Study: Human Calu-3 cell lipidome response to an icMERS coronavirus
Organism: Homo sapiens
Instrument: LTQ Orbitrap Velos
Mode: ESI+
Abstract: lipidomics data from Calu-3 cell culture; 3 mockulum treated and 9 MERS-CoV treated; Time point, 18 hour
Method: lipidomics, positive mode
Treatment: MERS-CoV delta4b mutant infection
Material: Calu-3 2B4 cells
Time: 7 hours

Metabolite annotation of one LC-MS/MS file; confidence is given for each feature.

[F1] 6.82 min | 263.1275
[149.0596, 100.0] = C9H9O2+ loss of C6H10O2; [189.0908, 25.3] = C12H13O2+ loss of C3H6O2; [201.1272, 17.6] = C14H17O+ loss of CH2O3; [217.1222, 17.4] = C14H17O2+ loss of CH2O2; [245.1536, 15.3]; [177.0909, 13.9] = C11H13O2+ loss of C4H6O2; [263.1254, 12.3] = precursor; [189.1272, 10.3] = C13H17O+ loss of C2H2O3; [217.1587, 9.2]; [175.1116, 8.1] = C12H15O+ loss of C3H4O3
Result: The ion is C15H19O4+.

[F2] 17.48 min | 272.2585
[255.2307, 100.0] = C16H31O2+ loss of NH3; [62.0934, 28.7]; [254.2493, 19.4]; [256.2883, 2.1]; [211.1718, 1.7]; [244.2303, 1.7]; [212.2493, 1.5]; [149.1654, 1.4]; [187.0680, 1.2]; [231.1782, 1.0]
Result: The ion is C16H34NO2+.

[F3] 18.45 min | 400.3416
[341.2690, 100.0] = C20H37O4+ loss of C3H9N; [239.1675, 12.2]; [297.3419, 8.7]; [84.9540, 8.3]; [342.2285, 4.6]; [383.3656, 2.8]; [382.2966, 2.7]; [340.2587, 2.7]; [300.2325, 2.2]; [296.2990, 1.6]
Result: The ion is C23H46NO4+. Class: Fatty Acyls.

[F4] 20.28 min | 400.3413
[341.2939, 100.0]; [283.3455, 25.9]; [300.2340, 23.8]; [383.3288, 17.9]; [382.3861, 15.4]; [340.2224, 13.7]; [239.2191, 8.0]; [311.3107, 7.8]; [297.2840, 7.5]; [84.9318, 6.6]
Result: The ion is C23H46NO4+.

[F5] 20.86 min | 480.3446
[480.3449, 100.0] = precursor; [104.1068, 20.8] = C5H14NO+; [240.0995, 10.3] = C8H19NO5P+; [184.0734, 7.8] = C5H15NO4P+; [181.0261, 6.5] = C5H10O5P+; [124.9997, 1.9] = C2H6O4P+; [339.2892, 1.3] = C21H39O3+ loss of C3H12NO3P; [166.0630, 0.6]
Result: C24H51NO6P+; most likely C24H50NO6P as [M+H]+. No structure assigned. Class: Glycerophospholipids.

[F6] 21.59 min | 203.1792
[203.1794, 100.0] = precursor; [147.1168, 10.3] = C11H15+ loss of C4H8; [133.1012, 10.2] = C10H13+ loss of C5H10; [119.0854, 5.9] = C9H11+ loss of C6H12; [161.1324, 5.7] = C12H17+ loss of C3H6; [121.1010, 4.4] = C9H13+ loss of C6H10; [105.0696, 2.9] = C8H9+ loss of C7H14; [107.0852, 2.0] = C8H11+ loss of C7H12; [175.1482, 1.8] = C13H19+ loss of C2H4; [95.0852, 1.7] = C7H11+ loss of C8H12
Result: The ion is C15H23+.

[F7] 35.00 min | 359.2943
[95.0853, 100.0] = C7H11+; [109.1010, 74.8] = C8H13+; [359.2923, 42.4] = precursor; [105.0697, 35.9] = C8H9+; [123.1167, 31.2] = C9H15+; [97.1008, 23.4] = C7H13+; [128.9536, 20.9]; [121.0648, 16.6] = C8H9O+; [303.2299, 10.5]; [149.0592, 9.2] = C9H9O2+
Result: The ion is C24H39O2+.
Structure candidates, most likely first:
  1-Phenyloctadecane-1,3-dione, CCCCCCCCCCCCCCCC(=O)CC(=O)c1ccccc1 as [M+H]+: 13%
  [(2R)-2-hydroxy-2-phenylethyl] hexadecanoate, CCCCCCCCCCCCCCCC(=O)OCC(O)c1ccccc1 as [M+H-H2O]+: 4%
  (4-ethenylphenyl) hexadecanoate, C=Cc1ccc(OC(=O)CCCCCCCCCCCCCCC)cc1 as [M+H]+: 3%
  [(Z)-2-phenylethenyl] hexadecanoate, CCCCCCCCCCCCCCCC(=O)OC=Cc1ccccc1 as [M+H]+ (in silico): 3%
  something else: 77%

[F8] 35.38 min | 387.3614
[387.3619, 100.0] = precursor; [287.2735, 14.0] = C21H35+ loss of C6H12O; [95.0853, 8.2] = C7H11+; [369.3507, 7.7] = C27H45+ loss of H2O; [109.1010, 7.7] = C8H13+; [175.1481, 7.7] = C13H19+; [149.1324, 7.6] = C11H17+; [219.2112, 7.0] = C16H27+ loss of C11H20O; [233.2259, 5.8] = C17H29+ loss of C10H18O; [161.1325, 5.6] = C12H17+
Result: C27H47O+; most likely C27H46O as [M+H]+. No structure assigned. Class: Steroids and steroid derivatives.
Structure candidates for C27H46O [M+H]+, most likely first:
  CC(C)CCCC(C)C1CCC2C3CCC4CC(O)CCC4(C)C3=CCC12C: 11%
  something else: 89%

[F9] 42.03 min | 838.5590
[653.5520, 100.0] = C43H73O4+ loss of C3H8NO6P; [437.2878, 34.3] = C25H41O6+; [509.2961, 22.6]; [764.5971, 13.9]; [741.4299, 10.4]; [739.5554, 10.1]; [779.6022, 7.4]; [751.2924, 7.4]; [820.7306, 6.1]; [491.2933, 5.8] = C28H44O5P+
Result: Level 3: PS 40:5 | C46H80NO10P | [M+H]+.

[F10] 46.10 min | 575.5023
[575.5031, 100.0] = precursor; [95.0852, 48.7] = C7H11+; [109.1010, 33.5] = C8H13+; [313.2737, 32.3] = C19H37O3+; [121.1010, 24.5] = C9H13+; [135.1168, 22.7] = C10H15+; [123.1168, 21.5] = C9H15+; [97.1009, 19.5] = C7H13+; [149.1325, 12.6] = C11H17+; [137.1324, 12.2] = C10H17+
Result: The ion is C37H67O4+. Class: Glycerolipids.

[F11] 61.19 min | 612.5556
[264.2686, 100.0] = C18H34N+; [357.0674, 68.9]; [313.2734, 53.0] = C19H37O3+; [594.5815, 51.3]; [339.2891, 45.0] = C21H39O3+; [355.0705, 42.6]; [221.0842, 25.1]; [577.5165, 24.5] = C37H69O4+ loss of H2O + NH3; [356.0703, 21.7]; [149.0446, 12.9] = C5H9O5+
Result: Formula only (level 4): ion C37H74NO5+; adduct uncertain.

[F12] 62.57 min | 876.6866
[876.6899, 100.0] = precursor; [184.0734, 66.7] = C5H15NO4P+; [124.9998, 5.3] = C2H6O4P+; [512.3557, 2.4]; [714.6371, 1.4]; [98.9839, 1.0]; [104.1068, 0.9]
Result: Level 3: PC O-44:6 | C52H94NO7P | [M+H]+. Sum composition; the individual chains are not resolved.

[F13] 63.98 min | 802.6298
[184.0735, 100.0] = C5H15NO4P+; [661.6137, 38.5] = C43H81O4+ loss of C2H8NO4P; [185.0770, 12.6]; [124.9999, 3.0]; [265.2527, 2.6]; [186.0777, 2.3]; [95.0854, 1.9]; [109.1010, 1.8]; [97.1010, 1.2]; [308.2947, 1.1]
Result: The ion is C45H89NO8P+. Class: Glycerophospholipids.

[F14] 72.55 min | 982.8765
[95.0852, 100.0] = C7H11+; [91.0539, 77.3] = C7H7+; [119.0854, 66.2] = C9H11+; [105.0697, 66.2] = C8H9+; [133.1010, 63.9] = C10H13+; [109.1010, 58.1] = C8H13+; [131.0854, 57.4] = C10H11+; [121.1011, 46.8] = C9H13+; [203.1795, 42.4] = C15H23+; [145.1012, 41.3] = C11H13+
Result: C63H116NO6+; most likely C63H112O6 as [M+NH4]+. No structure assigned. Class: Glycerolipids.

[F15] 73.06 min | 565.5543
[565.5550, 100.0] = precursor; [239.2366, 24.4] = C16H31O+; [95.0851, 22.5] = C7H11+; [109.1008, 18.4] = C8H13+; [297.2792, 17.8] = C19H37O2+; [97.1010, 17.3] = C7H13+; [123.1167, 14.0] = C9H15+; [257.2478, 8.7] = C16H33O2+; [99.1163, 8.5] = C7H15+; [137.1323, 7.9] = C10H17+
Result: Formula C37H72O3 ([M+H]+), rings plus double bonds: 2. No structure assigned.
